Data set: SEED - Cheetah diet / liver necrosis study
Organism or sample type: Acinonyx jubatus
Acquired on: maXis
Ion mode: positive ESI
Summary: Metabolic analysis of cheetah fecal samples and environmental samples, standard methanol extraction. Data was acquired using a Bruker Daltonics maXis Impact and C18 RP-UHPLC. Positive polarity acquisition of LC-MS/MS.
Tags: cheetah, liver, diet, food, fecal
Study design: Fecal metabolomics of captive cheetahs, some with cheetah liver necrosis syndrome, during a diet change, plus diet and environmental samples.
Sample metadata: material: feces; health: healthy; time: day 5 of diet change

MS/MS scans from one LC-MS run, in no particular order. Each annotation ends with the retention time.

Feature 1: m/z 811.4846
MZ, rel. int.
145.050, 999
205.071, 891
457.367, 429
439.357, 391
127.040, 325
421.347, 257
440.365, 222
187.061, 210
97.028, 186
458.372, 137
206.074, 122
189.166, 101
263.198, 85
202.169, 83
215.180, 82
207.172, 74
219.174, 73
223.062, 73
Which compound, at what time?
C43H71O14+; most likely C43H70O14 as [M+H]+. No structure assigned. Confidence 0.93. RT 5.5 min.
Annotated peaks: 97.028 = C5H5O2+; 127.040 = C6H7O3+; 145.050 = C6H9O4+; 187.061 = C8H11O5+; 205.071 = C8H13O6+; 215.180 = C16H23+; 219.174 = C15H23O+; 421.347 = C30H45O+; 439.357 = C30H47O2+; 440.365 = C30H48O2+•; 457.367 = C30H49O3+

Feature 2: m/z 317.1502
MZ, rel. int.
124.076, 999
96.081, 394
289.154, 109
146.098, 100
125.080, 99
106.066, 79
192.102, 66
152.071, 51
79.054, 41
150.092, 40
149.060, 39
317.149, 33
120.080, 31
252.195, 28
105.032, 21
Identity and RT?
C17H21N2O4+; most likely C17H20N2O4 as [M+H]+. No structure assigned. Class: Carboxylic acids and derivatives. Confidence 0.93. RT 3.6 min.
Annotated peaks: 79.054 = C6H7+; 96.081 = C6H10N+; 106.066 = C7H8N+; 124.076 = C7H10NO+; 146.098 = C10H12N+; 150.092 = C9H12NO+; 152.071 = C8H10NO2+; 192.102 = C11H14NO2+; 289.154 = C16H21N2O3+; 317.149 = C17H21N2O4+ (precursor)

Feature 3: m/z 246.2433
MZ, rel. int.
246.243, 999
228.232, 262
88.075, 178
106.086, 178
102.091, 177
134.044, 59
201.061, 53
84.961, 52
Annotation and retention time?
The ion is C14H32NO2+. Confidence 1.00. RT 4.6 min.
Annotated peaks: 228.232 = C14H30NO+; 246.243 = C14H32NO2+ (precursor)

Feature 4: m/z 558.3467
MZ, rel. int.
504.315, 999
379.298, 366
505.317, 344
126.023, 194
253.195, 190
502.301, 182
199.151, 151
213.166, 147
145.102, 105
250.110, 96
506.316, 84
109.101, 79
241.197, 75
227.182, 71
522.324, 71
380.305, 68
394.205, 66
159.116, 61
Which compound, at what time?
C29H52NO7S+; most likely C29H51NO7S as [M+H]+. No structure assigned. Confidence 0.90. RT 5.2 min.
Annotated peaks: 109.101 = C8H13+; 126.023 = C2H8NO3S+; 145.102 = C11H13+; 241.197 = C18H25+; 253.195 = C19H25+; 504.315 = C29H46NO4S+; 506.316 = C25H48NO7S+; 522.324 = C29H48NO5S+
Possible structures for C29H51NO7S [M+H]+ (probability): CC(CCCC(C)C1CCC2C3C(O)CC4CC(O)CCC4(C)C3CC(O)C12C)C(=O)NCCS(=O)(=O)O, p=44%; none of these, p=56%

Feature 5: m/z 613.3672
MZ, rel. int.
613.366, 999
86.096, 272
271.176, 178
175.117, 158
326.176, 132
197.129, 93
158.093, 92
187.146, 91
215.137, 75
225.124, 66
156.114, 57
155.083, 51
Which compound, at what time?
The ion is C27H49N8O8+. Confidence 0.92. RT 3.4 min.
Annotated peaks: 86.096 = C5H12N+; 156.114 = C7H14N3O+; 158.093 = C6H12N3O2+; 197.129 = C10H17N2O2+; 225.124 = C11H17N2O3+; 326.176 = C20H24NO3+; 613.366 = C27H49N8O8+ (precursor)

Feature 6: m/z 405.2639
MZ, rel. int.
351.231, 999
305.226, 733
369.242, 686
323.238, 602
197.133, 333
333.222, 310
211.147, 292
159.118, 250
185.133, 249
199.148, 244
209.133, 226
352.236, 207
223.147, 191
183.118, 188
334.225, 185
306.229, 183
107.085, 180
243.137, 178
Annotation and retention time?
Putatively 3a-7,12-diketo-cholanic-acid (C24H36O5, [M+H]+): CC(CCC(=O)O)C1CCC2C3C(=O)CC4CC(O)CCC4(C)C3CC(=O)C12C. RT 4.8 min.
Annotated peaks: 183.118 = C14H15+; 185.133 = C14H17+; 197.133 = C15H17+; 199.148 = C15H19+; 209.133 = C16H17+; 305.226 = C23H29+; 323.238 = C23H31O+; 333.222 = C24H29O+; 351.231 = C24H31O2+; 369.242 = C24H33O3+

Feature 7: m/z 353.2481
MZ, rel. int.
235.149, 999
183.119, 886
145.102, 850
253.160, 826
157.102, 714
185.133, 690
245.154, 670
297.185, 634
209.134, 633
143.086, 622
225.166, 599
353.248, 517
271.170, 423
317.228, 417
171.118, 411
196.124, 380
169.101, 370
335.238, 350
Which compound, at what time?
The ion is C24H33O2+. Possibly formed in the source. Confidence 1.00. RT 5.0 min.
Annotated peaks: 143.086 = C11H11+; 145.102 = C11H13+; 157.102 = C12H13+; 169.101 = C13H13+; 171.118 = C13H15+; 185.133 = C14H17+; 209.134 = C16H17+; 235.149 = C18H19+; 245.154 = C16H21O2+; 253.160 = C18H21O+; 271.170 = C18H23O2+; 297.185 = C20H25O2+; 317.228 = C24H29+; 335.238 = C24H31O+; 353.248 = C24H33O2+ (precursor)

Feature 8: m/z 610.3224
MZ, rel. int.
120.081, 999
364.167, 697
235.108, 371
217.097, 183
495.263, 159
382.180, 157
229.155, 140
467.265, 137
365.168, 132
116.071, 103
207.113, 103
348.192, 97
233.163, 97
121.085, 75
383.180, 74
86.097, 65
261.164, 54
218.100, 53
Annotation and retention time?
C32H44N5O7+; most likely C32H43N5O7 as [M+H]+. No structure assigned. Class: Polypeptides. Confidence 1.00. RT 4.1 min.
Annotated peaks: 86.097 = C5H12N+; 116.071 = C5H10NO2+; 120.081 = C8H10N+; 207.113 = C11H15N2O2+; 217.097 = C12H13N2O2+; 229.155 = C11H21N2O3+; 235.108 = C12H15N2O3+; 261.164 = C20H21+; 348.192 = C18H26N3O4+; 364.167 = C21H22N3O3+; 382.180 = C23H26O5+•; 467.265 = C26H35N4O4+
Possible structures for C32H43N5O7 [M+H]+ (probability): CC(C)CC(NC(=O)C(Cc1ccccc1)NC(=O)C(CO)NC(=O)C(N)Cc1ccccc1)C(=O)N1CCCC1C(=O)O (in silico), p=14%; CCC(C)C(NC(=O)C(Cc1ccccc1)NC(=O)C(CO)NC(=O)C(N)Cc1ccccc1)C(=O)N1CCCC1C(=O)O (in silico), p=10%; none of these, p=76%

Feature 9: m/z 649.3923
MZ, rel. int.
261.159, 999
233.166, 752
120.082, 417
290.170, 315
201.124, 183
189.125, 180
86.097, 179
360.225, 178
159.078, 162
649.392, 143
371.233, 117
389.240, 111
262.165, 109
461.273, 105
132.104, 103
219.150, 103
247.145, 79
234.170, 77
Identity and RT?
C32H53N6O8+; most likely C32H52N6O8 as [M+H]+. No structure assigned. Confidence 0.98. RT 3.9 min.
Annotated peaks: 86.097 = C5H12N+; 201.124 = C9H17N2O3+; 219.150 = C13H19N2O+; 233.166 = C14H21N2O+; 247.145 = C14H19N2O2+; 360.225 = C15H30N5O5+; 371.233 = C22H31N2O3+; 389.240 = C17H33N4O6+; 461.273 = C19H37N6O7+; 649.392 = C32H53N6O8+ (precursor)

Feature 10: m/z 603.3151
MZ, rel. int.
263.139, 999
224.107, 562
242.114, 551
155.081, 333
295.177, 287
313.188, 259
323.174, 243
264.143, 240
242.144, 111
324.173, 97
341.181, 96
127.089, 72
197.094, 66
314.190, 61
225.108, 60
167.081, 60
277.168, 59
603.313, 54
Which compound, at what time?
C29H43N6O8+; most likely C29H42N6O8 as [M+H]+. No structure assigned. Confidence 0.93. RT 3.5 min.
Annotated peaks: 155.081 = C5H9N5O+•; 167.081 = C8H11N2O2+; 224.107 = C15H14NO+; 242.114 = C10H16N3O4+; 341.181 = C15H25N4O5+; 603.313 = C29H43N6O8+ (precursor)
Possible structures for C29H42N6O8 [M+H]+ (probability): CC(C)C(NC(=O)C(CO)NC(=O)C1CCCN1C(=O)CN)C(=O)N1CCCC1C(=O)NC(Cc1ccccc1)C(=O)O (in silico), p=18%; none of these, p=82%

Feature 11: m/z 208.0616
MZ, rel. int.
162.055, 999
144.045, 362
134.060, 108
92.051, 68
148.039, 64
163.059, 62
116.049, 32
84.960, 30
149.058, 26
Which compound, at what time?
C10H10NO4+; most likely C10H9NO4 as [M+H]+. No structure assigned. Confidence 0.99. RT 2.4 min.
Annotated peaks: 134.060 = C8H8NO+; 144.045 = C9H6NO+; 148.039 = C8H6NO2+; 162.055 = C9H8NO2+
Possible structures for C10H9NO4 [M+H]+ (probability): 2-(7-hydroxy-2-oxo-1,3-dihydroindol-3-yl)acetic acid, O=C(O)CC1C(=O)Nc2c(O)cccc21, p=14%; 2-(6-hydroxy-2-oxo-1,3-dihydroindol-3-yl)acetic acid, O=C(O)CC1C(=O)Nc2cc(O)ccc21, p=5%; 2-(5-hydroxy-2-oxo-1,3-dihydroindol-3-yl)acetic acid, O=C(O)CC1C(=O)Nc2ccc(O)cc21 (in silico), p=3%; none of these, p=78%

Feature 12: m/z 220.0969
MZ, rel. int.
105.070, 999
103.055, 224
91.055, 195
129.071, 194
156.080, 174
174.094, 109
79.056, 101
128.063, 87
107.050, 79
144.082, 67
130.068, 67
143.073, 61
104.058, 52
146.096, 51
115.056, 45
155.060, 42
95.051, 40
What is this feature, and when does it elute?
The ion is C12H14NO3+. Class: Carboxylic acids and derivatives. Confidence 0.99. RT 3.3 min.
Annotated peaks: 91.055 = C7H7+; 103.055 = C8H7+; 105.070 = C8H9+; 107.050 = C7H7O+; 129.071 = C10H9+; 144.082 = C10H10N+; 146.096 = C10H12N+; 156.080 = C11H10N+
